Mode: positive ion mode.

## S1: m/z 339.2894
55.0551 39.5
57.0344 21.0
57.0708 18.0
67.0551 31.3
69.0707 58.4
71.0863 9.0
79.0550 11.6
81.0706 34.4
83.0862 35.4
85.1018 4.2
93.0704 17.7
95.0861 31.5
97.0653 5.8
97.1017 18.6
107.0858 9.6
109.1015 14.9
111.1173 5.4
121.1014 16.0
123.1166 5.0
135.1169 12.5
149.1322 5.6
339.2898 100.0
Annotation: Ion C21H39O3+, likely [M+H-H2O]+ of C21H40O4; structure open. CE 27.5.
Annotated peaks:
  m/z 339.2898 precursor
  m/z 149.1322 C11H17+ loss of C10H22O3
  m/z 135.1169 C10H15+
  m/z 123.1166 C9H15+
  m/z 121.1014 C9H13+
  m/z 111.1173 C8H15+
  m/z 109.1015 C8H13+
  m/z 107.0858 C8H11+
  m/z 97.1017 C7H13+
  m/z 97.0653 C6H9O+
  m/z 95.0861 C7H11+
  m/z 93.0704 C7H9+
  m/z 85.1018 C6H13+
  m/z 83.0862 C6H11+
  m/z 81.0706 C6H9+
  m/z 79.0550 C6H7+
  m/z 71.0863 C5H11+
  m/z 69.0707 C5H9+
  m/z 67.0551 C5H7+
  m/z 57.0708 C4H9+
  m/z 57.0344 C3H5O+
  m/z 55.0551 C4H7+

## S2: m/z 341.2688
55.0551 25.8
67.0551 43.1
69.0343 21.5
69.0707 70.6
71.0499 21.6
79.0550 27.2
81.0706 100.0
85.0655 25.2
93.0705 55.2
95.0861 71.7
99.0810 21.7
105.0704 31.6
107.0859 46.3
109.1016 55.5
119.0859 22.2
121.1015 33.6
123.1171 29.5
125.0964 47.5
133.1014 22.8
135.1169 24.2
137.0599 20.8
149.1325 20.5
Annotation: Composition C20H37O4+; not identified further. CE 27.5.
Annotated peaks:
  m/z 149.1325 C11H17+ loss of C9H20O4
  m/z 137.0599 C8H9O2+
  m/z 135.1169 C10H15+
  m/z 133.1014 C10H13+
  m/z 125.0964 C8H13O+
  m/z 123.1171 C9H15+
  m/z 121.1015 C9H13+
  m/z 119.0859 C9H11+
  m/z 109.1016 C8H13+
  m/z 107.0859 C8H11+
  m/z 105.0704 C8H9+
  m/z 99.0810 C6H11O+
  m/z 95.0861 C7H11+
  m/z 93.0705 C7H9+
  m/z 85.0655 C5H9O+
  m/z 81.0706 C6H9+
  m/z 79.0550 C6H7+
  m/z 71.0499 C4H7O+
  m/z 69.0707 C5H9+
  m/z 69.0343 C4H5O+
  m/z 67.0551 C5H7+
  m/z 55.0551 C4H7+

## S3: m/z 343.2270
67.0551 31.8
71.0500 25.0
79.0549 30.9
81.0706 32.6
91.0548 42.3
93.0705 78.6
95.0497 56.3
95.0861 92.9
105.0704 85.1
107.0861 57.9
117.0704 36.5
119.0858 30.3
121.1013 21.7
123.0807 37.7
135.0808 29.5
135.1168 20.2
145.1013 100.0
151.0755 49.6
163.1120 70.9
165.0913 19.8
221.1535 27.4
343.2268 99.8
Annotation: Composition C22H31O3+; not identified further. CE 27.5.
Annotated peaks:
  m/z 343.2268 precursor
  m/z 221.1535 C14H21O2+ loss of C8H10O
  m/z 165.0913 C10H13O2+ loss of C12H18O
  m/z 163.1120 C11H15O+ loss of C11H16O2
  m/z 151.0755 C9H11O2+ loss of C13H20O
  m/z 145.1013 C11H13+ loss of C11H18O3
  m/z 135.1168 C10H15+
  m/z 135.0808 C9H11O+
  m/z 123.0807 C8H11O+
  m/z 121.1013 C9H13+
  m/z 119.0858 C9H11+
  m/z 117.0704 C9H9+
  m/z 107.0861 C8H11+
  m/z 105.0704 C8H9+
  m/z 95.0861 C7H11+
  m/z 95.0497 C6H7O+
  m/z 93.0705 C7H9+
  m/z 91.0548 C7H7+
  m/z 81.0706 C6H9+
  m/z 79.0549 C6H7+
  m/z 71.0500 C4H7O+
  m/z 67.0551 C5H7+

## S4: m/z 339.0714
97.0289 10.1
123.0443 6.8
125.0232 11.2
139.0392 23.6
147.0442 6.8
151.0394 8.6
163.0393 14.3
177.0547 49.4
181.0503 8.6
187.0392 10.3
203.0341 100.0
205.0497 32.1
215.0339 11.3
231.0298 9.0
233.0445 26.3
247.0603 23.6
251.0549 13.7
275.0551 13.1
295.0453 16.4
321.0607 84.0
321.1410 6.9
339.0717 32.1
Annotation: Composition C15H15O9+; not identified further. CE 27.5.
Annotated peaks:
  m/z 339.0717 precursor
  m/z 321.0607 C15H13O8+ loss of H2O
  m/z 295.0453 C13H11O8+ loss of C2H4O
  m/z 275.0551 C14H11O6+ loss of CH2O2 + H2O
  m/z 251.0549 C12H11O6+ loss of C3H4O3
  m/z 247.0603 C13H11O5+ loss of C2H4O4
  m/z 233.0445 C12H9O5+ loss of C3H6O4
  m/z 231.0298 C12H7O5+ loss of C3H8O4
  m/z 215.0339 C12H7O4+ loss of C3H8O5
  m/z 205.0497 C11H9O4+ loss of C4H6O5
  m/z 203.0341 C11H7O4+ loss of C4H8O5
  m/z 187.0392 C11H7O3+ loss of C4H8O6
  m/z 181.0503 C9H9O4+ loss of C6H6O5
  m/z 177.0547 C10H9O3+ loss of C5H6O6
  m/z 163.0393 C9H7O3+ loss of C6H8O6
  m/z 151.0394 C8H7O3+ loss of C7H8O6
  m/z 147.0442 C9H7O2+ loss of C6H8O7
  m/z 139.0392 C7H7O3+
  m/z 125.0232 C6H5O3+
  m/z 123.0443 C7H7O2+
  m/z 97.0289 C5H5O2+

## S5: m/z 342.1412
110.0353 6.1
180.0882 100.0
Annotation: Composition C13H20N5O6+; not identified further. CE 27.5.
Annotated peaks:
  m/z 180.0882 C7H10N5O+ loss of C6H10O5
  m/z 110.0353 C4H4N3O+

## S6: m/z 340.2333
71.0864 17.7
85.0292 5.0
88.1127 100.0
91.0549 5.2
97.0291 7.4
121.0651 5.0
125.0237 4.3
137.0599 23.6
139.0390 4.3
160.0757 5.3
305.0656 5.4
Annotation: No annotation. CE 27.5.

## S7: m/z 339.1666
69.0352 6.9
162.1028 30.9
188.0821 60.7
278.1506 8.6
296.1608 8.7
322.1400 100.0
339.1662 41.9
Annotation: Ion C15H23N4O5+, likely [M+H]+ of C15H22N4O5; structure open. CE 27.5.
Annotated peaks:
  m/z 339.1662 precursor
  m/z 322.1400 C15H20N3O5+ loss of NH3
  m/z 296.1608 C14H22N3O4+ loss of HNCO
  m/z 278.1506 C14H20N3O3+ loss of CH3NO2
  m/z 188.0821 C10H10N3O+ loss of C5H13NO4
  m/z 162.1028 C9H12N3+ loss of C6H11NO5
Candidates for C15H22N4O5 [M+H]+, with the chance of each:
  Cc1cc2nc(NC(N)=O)n(CC(O)C(O)C(O)CO)c2cc1C (in silico) 14%
  other 86%

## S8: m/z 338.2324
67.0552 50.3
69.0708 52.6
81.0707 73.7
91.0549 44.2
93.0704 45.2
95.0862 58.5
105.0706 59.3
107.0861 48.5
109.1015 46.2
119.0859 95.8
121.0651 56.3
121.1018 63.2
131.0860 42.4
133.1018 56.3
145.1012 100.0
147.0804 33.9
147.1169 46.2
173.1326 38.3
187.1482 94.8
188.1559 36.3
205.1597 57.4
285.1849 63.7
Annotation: Ion C19H32NO4+, likely [M+NH4]+ of C19H28O4; structure open. CE 27.5.
Annotated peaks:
  m/z 285.1849 C19H25O2+ loss of 2 H2O + NH3
  m/z 205.1597 C14H21O+ loss of C5H11NO3
  m/z 188.1559 C14H20+•
  m/z 187.1482 C14H19+ loss of C5H13NO4
  m/z 173.1326 C13H17+ loss of C6H15NO4
  m/z 147.1169 C11H15+ loss of C8H17NO4
  m/z 147.0804 C10H11O+ loss of C9H21NO3
  m/z 145.1012 C11H13+ loss of C8H19NO4
  m/z 133.1018 C10H13+
  m/z 131.0860 C10H11+
  m/z 121.1018 C9H13+
  m/z 121.0651 C8H9O+
  m/z 119.0859 C9H11+
  m/z 109.1015 C8H13+
  m/z 107.0861 C8H11+
  m/z 105.0706 C8H9+
  m/z 95.0862 C7H11+
  m/z 93.0704 C7H9+
  m/z 91.0549 C7H7+
  m/z 81.0707 C6H9+
  m/z 69.0708 C5H9+
  m/z 67.0552 C5H7+

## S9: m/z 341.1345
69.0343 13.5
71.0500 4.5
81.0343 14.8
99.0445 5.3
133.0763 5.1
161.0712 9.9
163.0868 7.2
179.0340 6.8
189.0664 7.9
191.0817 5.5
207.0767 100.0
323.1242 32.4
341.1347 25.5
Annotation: Ion C15H21N2O7+, likely [M+H]+ of C15H20N2O7; structure open. CE 27.5.
Annotated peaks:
  m/z 341.1347 precursor
  m/z 323.1242 C15H19N2O6+ loss of H2O
  m/z 207.0767 C10H11N2O3+ loss of C5H10O4
  m/z 191.0817 C10H11N2O2+ loss of C5H10O5
  m/z 189.0664 C10H9N2O2+ loss of C5H12O5
  m/z 179.0340 C9H7O4+ loss of C6H14N2O3
  m/z 163.0868 C9H11N2O+ loss of C6H10O6
  m/z 161.0712 C9H9N2O+ loss of C6H12O6
  m/z 133.0763 C8H9N2+
  m/z 99.0445 C5H7O2+
  m/z 81.0343 C5H5O+
  m/z 71.0500 C4H7O+
  m/z 69.0343 C4H5O+

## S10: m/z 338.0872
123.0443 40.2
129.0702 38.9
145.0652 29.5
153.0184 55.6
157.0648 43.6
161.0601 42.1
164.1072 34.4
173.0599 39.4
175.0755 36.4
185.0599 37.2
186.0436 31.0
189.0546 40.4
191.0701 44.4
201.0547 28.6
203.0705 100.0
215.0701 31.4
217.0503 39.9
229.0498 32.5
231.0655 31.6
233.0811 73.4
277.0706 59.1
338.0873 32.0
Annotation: Composition C15H16NO8+; not identified further. CE 27.5.
Annotated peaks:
  m/z 338.0873 precursor
  m/z 277.0706 C14H13O6+ loss of CH3NO2
  m/z 233.0811 C13H13O4+ loss of C2H3NO4
  m/z 231.0655 C13H11O4+ loss of C2H5NO4
  m/z 229.0498 C13H9O4+ loss of C2H7NO4
  m/z 217.0503 C12H9O4+ loss of C3H7NO4
  m/z 215.0701 C13H11O3+ loss of C2H5NO5
  m/z 203.0705 C12H11O3+ loss of C3H5NO5
  m/z 201.0547 C12H9O3+ loss of C3H7NO5
  m/z 191.0701 C11H11O3+ loss of C4H5NO5
  m/z 189.0546 C11H9O3+ loss of C4H7NO5
  m/z 185.0599 C12H9O2+ loss of C3H7NO6
  m/z 175.0755 C11H11O2+ loss of C4H5NO6
  m/z 173.0599 C11H9O2+ loss of C4H7NO6
  m/z 161.0601 C10H9O2+ loss of C5H7NO6
  m/z 157.0648 C11H9O+ loss of C4H7NO7
  m/z 153.0184 C7H5O4+ loss of C8H11NO4
  m/z 145.0652 C10H9O+ loss of C5H7NO7
  m/z 129.0702 C10H9+
  m/z 123.0443 C7H7O2+

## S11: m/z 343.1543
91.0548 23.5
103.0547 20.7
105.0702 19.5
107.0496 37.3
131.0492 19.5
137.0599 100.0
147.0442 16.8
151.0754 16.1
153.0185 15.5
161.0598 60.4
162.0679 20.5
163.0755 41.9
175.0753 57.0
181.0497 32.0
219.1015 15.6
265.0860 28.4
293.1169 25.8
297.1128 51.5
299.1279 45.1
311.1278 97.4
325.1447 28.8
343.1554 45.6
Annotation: Precursor ion composition C20H23O5+; no structure assigned. CE 27.5.
Annotated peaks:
  m/z 343.1554 precursor
  m/z 325.1447 C20H21O4+ loss of H2O
  m/z 311.1278 C19H19O4+ loss of CH4O
  m/z 299.1279 C18H19O4+ loss of C2H4O
  m/z 297.1128 C18H17O4+ loss of C2H6O
  m/z 293.1169 C19H17O3+ loss of CH6O2
  m/z 265.0860 C17H13O3+ loss of C3H10O2
  m/z 219.1015 C13H15O3+ loss of C7H8O2
  m/z 181.0497 C9H9O4+ loss of C11H14O
  m/z 175.0753 C11H11O2+ loss of C9H12O3
  m/z 163.0755 C10H11O2+ loss of C10H12O3
  m/z 162.0679 C10H10O2+•
  m/z 161.0598 C10H9O2+ loss of C10H14O3
  m/z 153.0185 C7H5O4+ loss of C13H18O
  m/z 151.0754 C9H11O2+ loss of C11H12O3
  m/z 147.0442 C9H7O2+ loss of C11H16O3
  m/z 137.0599 C8H9O2+
  m/z 131.0492 C9H7O+
  m/z 107.0496 C7H7O+
  m/z 105.0702 C8H9+
  m/z 103.0547 C8H7+
  m/z 91.0548 C7H7+

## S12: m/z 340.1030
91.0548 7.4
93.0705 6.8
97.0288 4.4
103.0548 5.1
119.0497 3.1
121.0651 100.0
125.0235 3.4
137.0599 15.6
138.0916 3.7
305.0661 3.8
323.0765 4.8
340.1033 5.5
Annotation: Composition C15H18NO8+; not identified further. CE 27.5.
Annotated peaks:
  m/z 340.1033 precursor
  m/z 323.0765 C15H15O8+ loss of NH3
  m/z 137.0599 C8H9O2+
  m/z 121.0651 C8H9O+
  m/z 103.0548 C8H7+
  m/z 97.0288 C5H5O2+
  m/z 93.0705 C7H9+
  m/z 91.0548 C7H7+

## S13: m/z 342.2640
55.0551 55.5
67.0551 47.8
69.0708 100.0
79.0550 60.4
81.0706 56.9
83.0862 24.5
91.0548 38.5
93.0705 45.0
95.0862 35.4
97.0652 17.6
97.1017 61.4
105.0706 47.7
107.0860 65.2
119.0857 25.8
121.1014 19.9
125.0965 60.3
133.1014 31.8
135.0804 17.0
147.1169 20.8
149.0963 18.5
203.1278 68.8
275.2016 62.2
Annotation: Ion C19H36NO4+, likely [M+NH4]+ of C19H32O4; structure open. CE 27.5.
Annotated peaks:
  m/z 275.2016 C18H27O2+ loss of CH9NO2
  m/z 203.1278 C10H19O4+ loss of C9H17N
  m/z 149.0963 C10H13O+ loss of C9H23NO3
  m/z 147.1169 C11H15+ loss of C8H21NO4
  m/z 135.0804 C9H11O+
  m/z 133.1014 C10H13+
  m/z 125.0965 C8H13O+
  m/z 121.1014 C9H13+
  m/z 119.0857 C9H11+
  m/z 107.0860 C8H11+
  m/z 105.0706 C8H9+
  m/z 97.1017 C7H13+
  m/z 97.0652 C6H9O+
  m/z 95.0862 C7H11+
  m/z 93.0705 C7H9+
  m/z 91.0548 C7H7+
  m/z 83.0862 C6H11+
  m/z 81.0706 C6H9+
  m/z 79.0550 C6H7+
  m/z 69.0708 C5H9+
  m/z 67.0551 C5H7+
  m/z 55.0551 C4H7+

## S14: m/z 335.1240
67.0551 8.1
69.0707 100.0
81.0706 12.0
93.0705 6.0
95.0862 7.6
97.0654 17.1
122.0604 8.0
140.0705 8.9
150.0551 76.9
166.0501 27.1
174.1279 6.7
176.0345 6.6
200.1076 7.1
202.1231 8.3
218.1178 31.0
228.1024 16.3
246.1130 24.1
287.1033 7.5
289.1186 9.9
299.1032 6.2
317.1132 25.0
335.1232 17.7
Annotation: Composition C16H19N2O6+; not identified further. CE 27.5.
Annotated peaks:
  m/z 335.1232 precursor
  m/z 317.1132 C16H17N2O5+ loss of H2O
  m/z 299.1032 C16H15N2O4+ loss of 2 H2O
  m/z 289.1186 C15H17N2O4+ loss of CH2O2
  m/z 287.1033 C15H15N2O4+ loss of CH4O2
  m/z 246.1130 C14H16NO3+ loss of C2H3NO3
  m/z 228.1024 C14H14NO2+ loss of C2H5NO4
  m/z 218.1178 C13H16NO2+ loss of C3H3NO4
  m/z 202.1231 C13H16NO+ loss of C3H3NO5
  m/z 200.1076 C13H14NO+ loss of C3H5NO5
  m/z 176.0345 C9H6NO3+ loss of C7H13NO3
  m/z 174.1279 C12H16N+ loss of C4H3NO6
  m/z 166.0501 C8H8NO3+ loss of C8H11NO3
  m/z 150.0551 C8H8NO2+ loss of C8H11NO4
  m/z 140.0705 C7H10NO2+ loss of C9H9NO4
  m/z 122.0604 C7H8NO+
  m/z 97.0654 C6H9O+
  m/z 95.0862 C7H11+
  m/z 93.0705 C7H9+
  m/z 81.0706 C6H9+
  m/z 69.0707 C5H9+
  m/z 67.0551 C5H7+

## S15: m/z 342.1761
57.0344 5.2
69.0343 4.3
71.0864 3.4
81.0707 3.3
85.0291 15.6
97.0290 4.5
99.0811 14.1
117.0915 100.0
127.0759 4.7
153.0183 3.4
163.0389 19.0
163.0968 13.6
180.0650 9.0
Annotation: Ion C13H28NO9+, likely [M+NH4]+ of C13H24O9; structure open. CE 27.5.
Annotated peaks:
  m/z 180.0650 C9H10NO3+ loss of C4H18O6
  m/z 163.0968 C7H15O4+ loss of C6H13NO5
  m/z 163.0389 C9H7O3+ loss of C4H21NO6
  m/z 127.0759 C7H11O2+
  m/z 117.0915 C6H13O2+
  m/z 99.0811 C6H11O+
  m/z 97.0290 C5H5O2+
  m/z 85.0291 C4H5O2+
  m/z 69.0343 C4H5O+
  m/z 57.0344 C3H5O+

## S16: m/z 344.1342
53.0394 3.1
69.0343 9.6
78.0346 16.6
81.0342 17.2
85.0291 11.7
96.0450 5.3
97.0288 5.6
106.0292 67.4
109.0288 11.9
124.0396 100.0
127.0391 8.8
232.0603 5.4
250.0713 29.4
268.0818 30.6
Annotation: Ion C15H22NO8+, likely [M+H]+ of C15H21NO8; structure open. CE 27.5.
Annotated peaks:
  m/z 268.0818 C12H14NO6+ loss of C3H8O2
  m/z 250.0713 C12H12NO5+ loss of C3H10O3
  m/z 232.0603 C12H10NO4+ loss of C3H12O4
  m/z 127.0391 C6H7O3+
  m/z 124.0396 C6H6NO2+
  m/z 109.0288 C6H5O2+
  m/z 106.0292 C6H4NO+
  m/z 97.0288 C5H5O2+
  m/z 96.0450 C5H6NO+
  m/z 85.0291 C4H5O2+
  m/z 81.0342 C5H5O+
  m/z 78.0346 C5H4N+
  m/z 69.0343 C4H5O+

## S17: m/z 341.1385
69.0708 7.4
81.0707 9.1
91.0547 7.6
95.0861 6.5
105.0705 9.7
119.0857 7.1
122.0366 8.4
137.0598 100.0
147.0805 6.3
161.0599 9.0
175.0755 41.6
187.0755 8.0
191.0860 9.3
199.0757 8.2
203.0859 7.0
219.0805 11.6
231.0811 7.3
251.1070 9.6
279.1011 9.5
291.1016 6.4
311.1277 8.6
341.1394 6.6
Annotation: Composition C20H21O5+; not identified further. CE 27.5.
Annotated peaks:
  m/z 341.1394 precursor
  m/z 311.1277 C19H19O4+ loss of CH2O
  m/z 291.1016 C19H15O3+ loss of CH6O2
  m/z 279.1011 C18H15O3+ loss of C2H6O2
  m/z 251.1070 C17H15O2+ loss of C3H6O3
  m/z 231.0811 C17H11O+ loss of C3H10O4
  m/z 219.0805 C16H11O+ loss of C4H10O4
  m/z 203.0859 C16H11+ loss of C4H10O5
  m/z 199.0757 C13H11O2+ loss of C7H10O3
  m/z 191.0860 C15H11+ loss of C5H10O5
  m/z 187.0755 C12H11O2+ loss of C8H10O3
  m/z 175.0755 C11H11O2+ loss of C9H10O3
  m/z 161.0599 C10H9O2+ loss of C10H12O3
  m/z 147.0805 C10H11O+ loss of C10H10O4
  m/z 137.0598 C8H9O2+
  m/z 119.0857 C9H11+
  m/z 105.0705 C8H9+
  m/z 95.0861 C7H11+
  m/z 91.0547 C7H7+
  m/z 81.0707 C6H9+
  m/z 69.0708 C5H9+

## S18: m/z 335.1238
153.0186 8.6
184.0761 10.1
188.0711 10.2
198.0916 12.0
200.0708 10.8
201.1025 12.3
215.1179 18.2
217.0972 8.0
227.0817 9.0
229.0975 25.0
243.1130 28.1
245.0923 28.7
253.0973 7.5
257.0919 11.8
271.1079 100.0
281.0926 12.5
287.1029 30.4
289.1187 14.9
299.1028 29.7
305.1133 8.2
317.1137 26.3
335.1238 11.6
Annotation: Ion C16H19N2O6+, likely [M+H]+ of C16H18N2O6; structure open. CE 27.5.
Annotated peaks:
  m/z 335.1238 precursor
  m/z 317.1137 C16H17N2O5+ loss of H2O
  m/z 305.1133 C15H17N2O5+ loss of CH2O
  m/z 299.1028 C16H15N2O4+ loss of 2 H2O
  m/z 289.1187 C15H17N2O4+ loss of CH2O2
  m/z 287.1029 C15H15N2O4+ loss of CH4O2
  m/z 281.0926 C16H13N2O3+ loss of 3 H2O
  m/z 271.1079 C15H15N2O3+ loss of CH2O2 + H2O
  m/z 257.0919 C14H13N2O3+ loss of C2H6O3
  m/z 253.0973 C15H13N2O2+ loss of CH6O4
  m/z 245.0923 C13H13N2O3+ loss of C3H6O3
  m/z 243.1130 C14H15N2O2+ loss of C2H4O4
  m/z 229.0975 C13H13N2O2+ loss of C3H6O4
  m/z 227.0817 C13H11N2O2+ loss of C3H8O4
  m/z 217.0972 C12H13N2O2+ loss of C4H6O4
  m/z 215.1179 C13H15N2O+ loss of C3H4O5
  m/z 201.1025 C12H13N2O+ loss of C4H6O5
  m/z 200.0708 C12H10NO2+ loss of C4H9NO4
  m/z 198.0916 C13H12NO+ loss of C3H7NO5
  m/z 188.0711 C11H10NO2+ loss of C5H9NO4
  m/z 184.0761 C12H10NO+ loss of C4H9NO5
  m/z 153.0186 C7H5O4+ loss of C9H14N2O2

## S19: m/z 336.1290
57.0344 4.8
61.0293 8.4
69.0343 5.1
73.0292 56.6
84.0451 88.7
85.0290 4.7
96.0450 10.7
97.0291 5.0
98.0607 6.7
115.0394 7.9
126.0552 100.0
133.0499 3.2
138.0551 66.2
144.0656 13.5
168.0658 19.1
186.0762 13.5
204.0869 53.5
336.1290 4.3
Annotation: Composition C13H22NO9+; not identified further. CE 27.5.
Annotated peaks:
  m/z 336.1290 precursor
  m/z 204.0869 C8H14NO5+ loss of C5H8O4
  m/z 186.0762 C8H12NO4+ loss of C5H10O5
  m/z 168.0658 C8H10NO3+ loss of C5H12O6
  m/z 144.0656 C6H10NO3+ loss of C7H12O6
  m/z 138.0551 C7H8NO2+ loss of C6H14O7
  m/z 126.0552 C6H8NO2+
  m/z 115.0394 C5H7O3+
  m/z 98.0607 C5H8NO+
  m/z 97.0291 C5H5O2+
  m/z 96.0450 C5H6NO+
  m/z 85.0290 C4H5O2+
  m/z 84.0451 C4H6NO+
  m/z 73.0292 C3H5O2+
  m/z 69.0343 C4H5O+
  m/z 61.0293 C2H5O2+
  m/z 57.0344 C3H5O+

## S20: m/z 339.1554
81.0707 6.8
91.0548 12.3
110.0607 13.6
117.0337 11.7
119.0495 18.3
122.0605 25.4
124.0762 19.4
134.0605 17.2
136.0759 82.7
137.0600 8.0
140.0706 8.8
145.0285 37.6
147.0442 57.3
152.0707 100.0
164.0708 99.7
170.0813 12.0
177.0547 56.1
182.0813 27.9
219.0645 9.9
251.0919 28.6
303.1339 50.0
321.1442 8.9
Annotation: Composition C16H23N2O6+; not identified further. CE 27.5.
Annotated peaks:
  m/z 321.1442 C16H21N2O5+ loss of H2O
  m/z 303.1339 C16H19N2O4+ loss of 2 H2O
  m/z 251.0919 C13H15O5+ loss of C3H8N2O
  m/z 219.0645 C12H11O4+ loss of C4H12N2O2
  m/z 182.0813 C9H12NO3+ loss of C7H11NO3
  m/z 177.0547 C10H9O3+ loss of C6H14N2O3
  m/z 170.0813 C8H12NO3+ loss of C8H11NO3
  m/z 164.0708 C9H10NO2+ loss of C7H13NO4
  m/z 152.0707 C8H10NO2+ loss of C8H13NO4
  m/z 147.0442 C9H7O2+ loss of C7H16N2O4
  m/z 145.0285 C9H5O2+ loss of C7H18N2O4
  m/z 140.0706 C7H10NO2+ loss of C9H13NO4
  m/z 137.0600 C8H9O2+
  m/z 136.0759 C8H10NO+
  m/z 134.0605 C8H8NO+
  m/z 124.0762 C7H10NO+
  m/z 122.0605 C7H8NO+
  m/z 119.0495 C8H7O+
  m/z 117.0337 C8H5O+
  m/z 110.0607 C6H8NO+
  m/z 91.0548 C7H7+
  m/z 81.0707 C6H9+

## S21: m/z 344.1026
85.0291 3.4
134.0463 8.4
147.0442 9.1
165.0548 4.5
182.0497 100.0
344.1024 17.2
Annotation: Ion C12H18N5O5S+, likely [M+H]+ of C12H17N5O5S; structure open. Class: Purine nucleosides. CE 27.5.
Annotated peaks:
  m/z 344.1024 precursor
  m/z 182.0497 C6H8N5S+ loss of C6H10O5
  m/z 165.0548 C9H9O3+ loss of C3H9N5O2S
  m/z 147.0442 C9H7O2+ loss of C3H11N5O3S
  m/z 134.0463 C5H4N5+
Candidates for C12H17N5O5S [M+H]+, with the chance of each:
  CSc1nc(N)c2ncn(C3OC(CO)C(O)C(O)C3O)c2n1 (in silico) 9%
  CSc1nc(N)c2ncn(C3OC(C(O)CO)C(O)C3O)c2n1 (in silico) 7%
  CSc1nc(N)nc2c1ncn2C1OC(CO)C(O)C(O)C1O (in silico) 4%
  other 80%

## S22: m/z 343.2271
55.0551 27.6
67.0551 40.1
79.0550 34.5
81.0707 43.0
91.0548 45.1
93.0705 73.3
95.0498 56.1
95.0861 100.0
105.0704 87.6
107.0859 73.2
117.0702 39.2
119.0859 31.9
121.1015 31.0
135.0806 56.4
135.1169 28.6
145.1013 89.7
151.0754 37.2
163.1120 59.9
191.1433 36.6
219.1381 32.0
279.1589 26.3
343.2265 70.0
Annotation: Composition C22H31O3+; not identified further. CE 27.5.
Annotated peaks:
  m/z 343.2265 precursor
  m/z 219.1381 C14H19O2+ loss of C8H12O
  m/z 191.1433 C13H19O+ loss of C9H12O2
  m/z 163.1120 C11H15O+ loss of C11H16O2
  m/z 151.0754 C9H11O2+ loss of C13H20O
  m/z 145.1013 C11H13+ loss of C11H18O3
  m/z 135.1169 C10H15+
  m/z 135.0806 C9H11O+
  m/z 121.1015 C9H13+
  m/z 119.0859 C9H11+
  m/z 117.0702 C9H9+
  m/z 107.0859 C8H11+
  m/z 105.0704 C8H9+
  m/z 95.0861 C7H11+
  m/z 95.0498 C6H7O+
  m/z 93.0705 C7H9+
  m/z 91.0548 C7H7+
  m/z 81.0707 C6H9+
  m/z 79.0550 C6H7+
  m/z 67.0551 C5H7+
  m/z 55.0551 C4H7+

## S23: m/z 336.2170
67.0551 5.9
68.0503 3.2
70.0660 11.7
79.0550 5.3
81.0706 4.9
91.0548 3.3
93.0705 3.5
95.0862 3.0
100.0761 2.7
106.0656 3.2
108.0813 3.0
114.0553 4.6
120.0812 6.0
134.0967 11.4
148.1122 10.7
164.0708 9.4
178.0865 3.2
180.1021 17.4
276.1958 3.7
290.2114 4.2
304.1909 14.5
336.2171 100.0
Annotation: Composition C19H30NO4+; not identified further. CE 27.5.
Annotated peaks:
  m/z 336.2171 precursor
  m/z 304.1909 C18H26NO3+ loss of CH4O
  m/z 290.2114 C18H28NO2+ loss of CH2O2
  m/z 276.1958 C17H26NO2+ loss of C2H4O2
  m/z 180.1021 C10H14NO2+ loss of C9H16O2
  m/z 178.0865 C10H12NO2+ loss of C9H18O2
  m/z 164.0708 C9H10NO2+ loss of C10H20O2
  m/z 148.1122 C10H14N+ loss of C9H16O4
  m/z 134.0967 C9H12N+
  m/z 120.0812 C8H10N+
  m/z 114.0553 C5H8NO2+
  m/z 108.0813 C7H10N+
  m/z 106.0656 C7H8N+
  m/z 100.0761 C5H10NO+
  m/z 95.0862 C7H11+
  m/z 93.0705 C7H9+
  m/z 91.0548 C7H7+
  m/z 81.0706 C6H9+
  m/z 79.0550 C6H7+
  m/z 70.0660 C4H8N+
  m/z 68.0503 C4H6N+
  m/z 67.0551 C5H7+

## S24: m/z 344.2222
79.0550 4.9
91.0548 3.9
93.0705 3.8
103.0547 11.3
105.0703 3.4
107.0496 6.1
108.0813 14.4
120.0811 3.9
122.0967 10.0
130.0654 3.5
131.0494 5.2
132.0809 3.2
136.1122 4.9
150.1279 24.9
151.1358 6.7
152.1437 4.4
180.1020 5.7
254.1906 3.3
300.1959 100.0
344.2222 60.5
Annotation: Composition C21H30NO3+; not identified further. CE 27.5.
Annotated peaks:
  m/z 344.2222 precursor
  m/z 300.1959 C19H26NO2+ loss of C2H4O
  m/z 180.1020 C10H14NO2+ loss of C11H16O
  m/z 152.1437 C10H18N+ loss of C11H12O3
  m/z 150.1279 C10H16N+ loss of C11H14O3
  m/z 136.1122 C9H14N+
  m/z 131.0494 C9H7O+
  m/z 122.0967 C8H12N+
  m/z 108.0813 C7H10N+
  m/z 107.0496 C7H7O+
  m/z 103.0547 C8H7+
  m/z 79.0550 C6H7+

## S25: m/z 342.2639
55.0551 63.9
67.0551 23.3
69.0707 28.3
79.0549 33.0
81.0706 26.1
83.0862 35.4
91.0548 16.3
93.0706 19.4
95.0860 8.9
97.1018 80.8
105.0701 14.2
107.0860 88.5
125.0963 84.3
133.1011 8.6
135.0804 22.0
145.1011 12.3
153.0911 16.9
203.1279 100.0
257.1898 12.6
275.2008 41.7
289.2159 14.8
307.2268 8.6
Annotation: Ion C19H36NO4+, likely [M+NH4]+ of C19H32O4; structure open. CE 27.5.
Annotated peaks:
  m/z 307.2268 C19H31O3+ loss of H2O + NH3
  m/z 289.2159 C19H29O2+ loss of 2 H2O + NH3
  m/z 275.2008 C18H27O2+ loss of CH9NO2
  m/z 257.1898 C18H25O+ loss of CH11NO3
  m/z 203.1279 C10H19O4+ loss of C9H17N
  m/z 153.0911 C9H13O2+ loss of C10H23NO2
  m/z 145.1011 C11H13+ loss of C8H23NO4
  m/z 135.0804 C9H11O+
  m/z 133.1011 C10H13+
  m/z 125.0963 C8H13O+
  m/z 107.0860 C8H11+
  m/z 105.0701 C8H9+
  m/z 97.1018 C7H13+
  m/z 95.0860 C7H11+
  m/z 93.0706 C7H9+
  m/z 91.0548 C7H7+
  m/z 83.0862 C6H11+
  m/z 81.0706 C6H9+
  m/z 79.0549 C6H7+
  m/z 69.0707 C5H9+
  m/z 67.0551 C5H7+
  m/z 55.0551 C4H7+

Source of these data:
Species named by the depositors: Calliandra haematocephala
Mass spectrometer: Q Exactive
Data set: Reference metabolome of Calliandra haematocephala, several tissues, redundant spectra removed
